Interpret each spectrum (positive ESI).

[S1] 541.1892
major (over 15%) | 541.189 [precursor],301.089 [C11H18NaO8+],107.049 [C7H7O+],425.142 [C18H26NaO10+]
minor (up to 15%) | 157.046 [C5H10NaO4+],435.147 [C16H28NaO12+],127.039 [C6H7O3+],145.050 [C6H9O4+],97.029 [C5H5O2+],109.028,319.100,169.047,403.198,99.044
Result: C23H34NaO13+; most likely C23H34O13 as [M+Na]+. No structure assigned. RT = 128 s

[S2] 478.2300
major (over 15%) | 85.029 [C4H5O2+],145.050 [C6H9O4+],127.039 [C6H7O3+],133.050 [C5H9O4+],97.029 [C5H5O2+],115.039 [C5H7O3+],218.068,105.070 [C8H9+],259.081 [C11H15O7+]
minor (up to 15%) | 281.138 [C15H21O5+],163.060 [C6H11O5+],295.100,235.134,285.135 [C14H21O6+]
Result: C21H36NO11+; most likely C21H32O11 as [M+NH4]+. No structure assigned. RT = 129 s

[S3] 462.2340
major (over 15%) | 265.144 [C15H21O4+],219.138 [C14H19O2+],247.132 [C15H19O3+],85.029 [C4H5O2+],97.029 [C5H5O2+],127.039 [C6H7O3+],201.126,145.050 [C6H9O4+]
minor (up to 15%) | 133.065 [C9H9O+],283.154 [C15H23O5+],173.133 [C13H17+],434.882,134.081,237.150 [C14H21O3+]
Result: C21H36NO10+; most likely C21H32O10 as [M+NH4]+. No structure assigned. RT = 129 s

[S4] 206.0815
major (over 15%) | 120.081 [C8H10N+],188.071 [C11H10NO2+]
minor (up to 15%) | 118.065 [C8H8N+],146.060 [C9H8NO+],206.081 [precursor],103.054 [C8H7+]
Result: Ion formula C11H12NO3+; adduct and structure open. May be an in-source fragment. RT = 133 s

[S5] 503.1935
major (over 15%) | 163.076 [C10H11O2+],131.049 [C9H7O+],137.060 [C8H9O2+],175.076 [C11H11O2+]
minor (up to 15%) | 161.060 [C10H9O2+],187.075 [C12H11O2+],85.029 [C4H5O2+],311.128 [C19H19O4+],251.106 [C17H15O2+],103.054 [C8H7+],323.127 [C20H19O4+],133.065 [C9H9O+],97.029 [C5H5O2+],174.055
Result: Ion formula C26H31O10+; adduct and structure open. RT = 135 s

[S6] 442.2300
major (over 15%) | 131.107 [C7H15O2+],97.028 [C5H5O2+],85.029 [C4H5O2+],115.039 [C5H7O3+],145.050 [C6H9O4+],95.086 [C7H11+],127.039 [C6H7O3+],133.049 [C5H9O4+],245.139 [C12H21O5+]
minor (up to 15%) | 245.118,227.128 [C12H19O4+],241.071 [C11H13O6+],148.076,263.129 [C15H19O4+]
Result: C18H36NO11+; most likely C18H32O11 as [M+NH4]+. No structure assigned. Likely class: Fatty Acyls. RT = 137 s

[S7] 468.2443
major (over 15%) | 157.123 [C9H17O2+],139.112 [C9H15O+],85.029 [C4H5O2+],97.028 [C5H5O2+],145.050 [C6H9O4+],115.039 [C5H7O3+],127.039 [C6H7O3+],133.049 [C5H9O4+],111.117 [C8H15+],184.073 [C9H12O4+•]
minor (up to 15%) | 163.060 [C6H11O5+],259.082,95.086 [C7H11+],295.102 [C11H19O9+]
Result: C20H38NO11+; most likely C20H34O11 as [M+NH4]+. No structure assigned. RT = 138 s

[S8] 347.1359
major (over 15%) | 329.124 [C16H17N4O4+],87.044 [C4H7O2+],315.108 [C15H15N4O4+]
minor (up to 15%) | 243.087 [C12H11N4O2+],297.098 [C15H13N4O3+],244.109,198.103,226.097
Result: C16H19N4O5+; most likely C16H18N4O5 as [M+H]+. No structure assigned. RT = 141 s

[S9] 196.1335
major (over 15%) | 154.123 [C9H16NO+],137.096 [C9H13O+],109.065 [C7H9O+]
minor (up to 15%) | 109.101 [C8H13+],196.133 [precursor],136.112 [C9H14N+]
Result: Ion formula C11H18NO2+; adduct and structure open. RT = 142 s

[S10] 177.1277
major (over 15%) | 177.127 [precursor],159.117 [C12H15+],131.086 [C10H11+]
minor (up to 15%) | 91.054 [C7H7+],145.029,117.070 [C9H9+],149.096 [C10H13O+],117.034,119.086 [C9H11+],121.102 [C9H13+],128.951,146.961,90.085,148.852
Result: Ion formula C12H17O+; adduct and structure open. RT = 143 s

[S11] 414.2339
major (over 15%) | 85.029 [C4H5O2+],145.050 [C6H9O4+],97.029 [C5H5O2+],127.039 [C6H7O3+],121.028 [C7H5O2+],133.050 [C5H9O4+],115.039 [C5H7O3+]
minor (up to 15%) | 163.060 [C6H11O5+],109.029 [C6H5O2+],259.081,223.060 [C11H11O5+],241.072,234.084,99.044 [C5H7O2+]
Result: C17H36NO10+; most likely C17H32O10 as [M+NH4]+. No structure assigned. Likely class: Fatty Acyls. RT = 143 s.
Possible structures for C17H32O10 [M+NH4]+ (probability): hexyl 6-O-pentopyranosylhexopyranoside, CCCCCCOC1OC(COC2OCC(O)C(O)C2O)C(O)C(O)C1O, p=42%; 1-Hexanol arabinosylglucoside, CCCCCCOC1OC(COC2OC(CO)C(O)C2O)C(O)C(O)C1O, p=9%; other, p=49%

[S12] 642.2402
major (over 15%) | 137.060 [C8H9O2+],161.060 [C10H9O2+],119.049 [C8H7O+],151.075 [C9H11O2+],175.076 [C11H11O2+],205.086 [C12H13O3+],179.070 [C10H11O3+],147.044 [C9H7O2+],309.112 [C19H17O4+],187.076 [C12H11O2+],131.049 [C9H7O+]
minor (up to 15%) | 193.086 [C11H13O3+],163.076 [C10H11O2+],149.060 [C9H9O2+]
Result: C29H40NO15+; most likely C29H36O15 as [M+NH4]+. No structure assigned. RT = 144 s.
Possible structures for C29H36O15 [M+NH4]+ (probability): COc1cc(C(OC2OC(COC(=O)CC(=O)O)C(O)C(O)C2O)C(CO)Oc2ccc(C=CCO)cc2OC)ccc1O (in silico), p=11%; other, p=89%

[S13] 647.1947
major (over 15%) | 647.196 [precursor],603.207 [C28H36NaO13+],202.060 [C10H11NaO3+•],289.052 [C9H14NaO9+],561.193 [C26H34NaO12+]
minor (up to 15%) | 399.148 [C13H28NaO12+],227.053 [C8H12NaO6+],545.592,635.924,185.058 [C10H10NaO2+],337.079,222.160
Result: C29H36NaO15+; most likely C29H36O15 as [M+Na]+. No structure assigned. RT = 145 s.
Possible structures for C29H36O15 [M+Na]+ (probability): COc1cc(C(OC2OC(COC(=O)CC(=O)O)C(O)C(O)C2O)C(CO)Oc2ccc(C=CCO)cc2OC)ccc1O (in silico), p=17%; other, p=83%

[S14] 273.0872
major (over 15%) | 159.092 [C10H11N2+],227.082 [C13H11N2O2+],245.093 [C13H13N2O3+],185.071 [C11H9N2O+],187.087 [C11H11N2O+],170.060 [C11H8NO+],184.076 [C12H10NO+],273.089 [precursor],200.070 [C12H10NO2+],201.103 [C12H13N2O+]
minor (up to 15%) | 169.076 [C11H9N2+],130.066 [C9H8N+],132.081 [C9H10N+],255.077 [C14H11N2O3+]
Result: Level 4: C14H13N2O4+. RT = 148 s

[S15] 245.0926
major (over 15%) | 159.092 [C10H11N2+],185.071 [C11H9N2O+],227.082 [C13H11N2O2+],132.081 [C9H10N+],245.094 [precursor],184.076 [C12H10NO+]
minor (up to 15%) | 201.102 [C12H13N2O+],200.071 [C12H10NO2+],160.076 [C10H10NO+],158.084,156.081,199.112,183.092,181.076
Result: Ion formula C13H13N2O3+; adduct and structure open. Co-elutes with S14, which gives this ion as a fragment: possibly formed in the source. RT = 148 s

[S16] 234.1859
major (over 15%) | 205.159 [C14H21O+],234.186 [precursor],217.159 [C15H21O+],145.101 [C11H13+],133.102 [C10H13+],105.070 [C8H9+],161.096 [C11H13O+],163.112 [C11H15O+]
minor (up to 15%) | 187.148 [C14H19+],121.101 [C9H13+],149.096 [C10H13O+],91.054 [C7H7+],119.086 [C9H11+],147.081 [C10H11O+]
Result: Ion formula C15H24NO+; adduct and structure open. RT = 149 s

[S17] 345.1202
major (over 15%) | 313.093 [C15H13N4O4+],285.098 [C14H13N4O3+],345.119 [precursor],288.098 [C14H14N3O4+],216.077 [C11H10N3O2+]
minor (up to 15%) | 214.098 [C12H12N3O+],171.091 [C11H11N2+],260.103 [C13H14N3O3+],244.108 [C13H14N3O2+],243.088 [C12H11N4O2+]
Result: C16H17N4O5+; most likely C16H16N4O5 as [M+H]+. No structure assigned. Likely class: Pteridines and derivatives. RT = 149 s

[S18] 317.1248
major (over 15%) | 299.114 [C15H15N4O3+],228.114 [C13H14N3O+]
minor (up to 15%) | 274.118,285.098 [C14H13N4O3+],171.025,214.098 [C12H12N3O+],198.103 [C12H12N3+],268.096,212.082,317.127 [precursor],188.052,257.801,177.970,96.949
Result: C15H17N4O4+; most likely C15H16N4O4 as [M+H]+. No structure assigned. Likely class: Pteridines and derivatives. RT = 149 s

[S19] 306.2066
major (over 15%) | 306.206 [precursor],206.118 [C12H16NO2+],149.060 [C9H9O2+],166.086 [C9H12NO2+]
minor (up to 15%) | 105.033 [C7H5O+],85.065 [C5H9O+],123.117 [C9H15+],81.070,250.144
Result: C18H28NO3+; most likely C18H27NO3 as [M+H]+. No structure assigned. Likely class: Benzene and substituted derivatives. RT = 149 s.
Possible structures for C18H27NO3 [M+H]+ (probability): CC1(C)CC(O)CC(C)(C)N1CCOC(=O)c1ccccc1 (in silico), p=20%; other, p=80%

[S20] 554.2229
major (over 15%) | 233.081 [C13H13O4+],189.091 [C12H13O2+]
minor (up to 15%) | 251.091 [C13H15O5+],187.075 [C12H11O2+],215.070 [C13H11O3+],174.068,85.029,129.070 [C10H9+],203.070 [C12H11O3+],175.075 [C11H11O2+],205.050,145.049
Result: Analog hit: Isolariciresinol 9'-O-glucoside | COc1cc(C2c3cc(O)c(OC)cc3CC(CO)C2COC2OC(CO)C(O)C(O)C2O)ccc1O | [M+NH4]+ | delta +13.9793 | +O -H2. Likely C26H32O12, observed as [M+NH4]+. The link is tentative. RT = 150 s

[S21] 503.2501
major (over 15%) | 209.154 [C13H21O2+],133.101 [C10H13+],191.143 [C13H19O+],137.096 [C9H13O+]
minor (up to 15%) | 165.127 [C11H17O+],149.133 [C11H17+],151.112 [C10H15O+],173.133 [C13H17+],107.085 [C8H11+],135.081,131.071,85.029,341.138,317.083
Result: Ion formula C24H39O11+; adduct and structure open. Likely class: Fatty Acyls. RT = 151 s

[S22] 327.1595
major (over 15%) | 137.060 [C8H9O2+],163.075 [C10H11O2+],133.065 [C9H9O+],295.133 [C19H19O3+],151.075 [C9H11O2+],327.160 [precursor]
minor (up to 15%) | 131.049 [C9H7O+],135.080 [C9H11O+],121.065 [C8H9O+],145.065 [C10H9O+],103.055,175.074,189.091,263.107
Result: Ion formula C20H23O4+; adduct and structure open. RT = 155 s

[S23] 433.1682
major (over 15%) | 389.179 [C16H30NaO9+],433.167 [precursor],347.169 [C14H28NaO8+]
minor (up to 15%) | 185.115 [C8H18NaO3+],213.110 [C9H18NaO4+],329.157
Result: C17H30NaO11+; most likely C17H30O11 as [M+Na]+. No structure assigned. RT = 156 s

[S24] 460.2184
major (over 15%) | 177.128 [C12H17O+],159.117 [C12H15+]
minor (up to 15%) | 105.018 [C3H5O4+],131.086 [C10H11+],127.039 [C6H7O3+],85.029 [C4H5O2+],249.061,231.050,263.128,145.050,117.070
Result: Level 4: C21H30O10 | [M+NH4]+. RT = 157 s

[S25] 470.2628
major (over 15%) | 141.127 [C9H17O+],187.075 [C12H11O2+],159.138 [C9H19O2+]
minor (up to 15%) | 85.029 [C4H5O2+],97.028 [C5H5O2+],141.070 [C11H9+],127.039,273.111
Result: C20H40NO11+; most likely C20H36O11 as [M+NH4]+. No structure assigned. Likely class: Fatty Acyls. RT = 158 s

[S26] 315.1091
major (over 15%) | 315.109 [precursor],258.087 [C13H12N3O3+],283.082 [C14H11N4O3+],159.092 [C10H11N2+],184.087 [C11H10N3+]
minor (up to 15%) | 272.103 [C14H14N3O3+],216.114 [C12H14N3O+],214.098 [C12H12N3O+],183.138,230.092 [C12H12N3O2+],95.086,229.143
Result: C15H15N4O4+; most likely C15H14N4O4 as [M+H]+. No structure assigned. Likely class: Pteridines and derivatives. RT = 158 s

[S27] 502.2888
major (over 15%) | 191.164 [C10H23O3+],85.029 [C4H5O2+],115.112 [C7H15O+],127.039 [C6H7O3+],97.029 [C5H5O2+],145.050 [C6H9O4+]
minor (up to 15%) | 115.039 [C5H7O3+],305.174,173.154 [C10H21O2+],133.050 [C5H9O4+],259.170 [C17H23O2+],323.185 [C18H27O5+],109.028 [C6H5O2+],305.140
Result: C21H44NO12+; most likely C21H40O12 as [M+NH4]+. No structure assigned. RT = 158 s

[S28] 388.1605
major (over 15%) | 127.039 [C6H7O3+],85.029 [C4H5O2+],105.018 [C3H5O4+],97.028 [C5H5O2+],109.028 [C6H5O2+],145.050 [C6H9O4+],87.008 [C3H3O3+],231.050 [C9H11O7+],159.029 [C6H7O5+],191.107 [C12H15O2+],99.044 [C5H7O2+]
minor (up to 15%) | 81.034 [C5H5O+],249.060 [C9H13O8+],105.070 [C8H9+]
Result: C17H26NO9+; most likely C17H22O9 as [M+NH4]+. No structure assigned. Likely class: Organooxygen compounds. RT = 160 s.
Possible structures for C17H22O9 [M+NH4]+ (probability): O=C(O)CC(=O)OCC1OC(OCCc2ccccc2)C(O)C(O)C1O (in silico), p=15%; other, p=85%

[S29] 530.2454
major (over 15%) | 127.039 [C6H7O3+],105.018 [C3H5O4+],85.029 [C4H5O2+],109.029 [C6H5O2+],231.050 [C9H11O7+],97.028 [C5H5O2+],87.008 [C3H3O3+],145.050 [C6H9O4+]
minor (up to 15%) | 99.044 [C5H7O2+],81.034 [C5H5O+],159.030 [C6H7O5+],249.060 [C9H13O8+],447.346,213.039
Result: C21H40NO14+; most likely C21H36O14 as [M+NH4]+. No structure assigned. RT = 162 s

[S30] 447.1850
major (over 15%) | 403.194 [C17H32NaO9+],447.184 [precursor],361.184 [C15H30NaO8+]
minor (up to 15%) | 199.131 [C9H20NaO3+],227.126 [C10H20NaO4+],343.173
Result: C18H32NaO11+; most likely C18H32O11 as [M+Na]+. No structure assigned. RT = 162 s

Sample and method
Organism: Cucumis melo
Acquired on: q-exactive
Material: root
Time: 45 days plant
Treatment: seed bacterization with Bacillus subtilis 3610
Title: Bacterized plants 2 - control and 3610
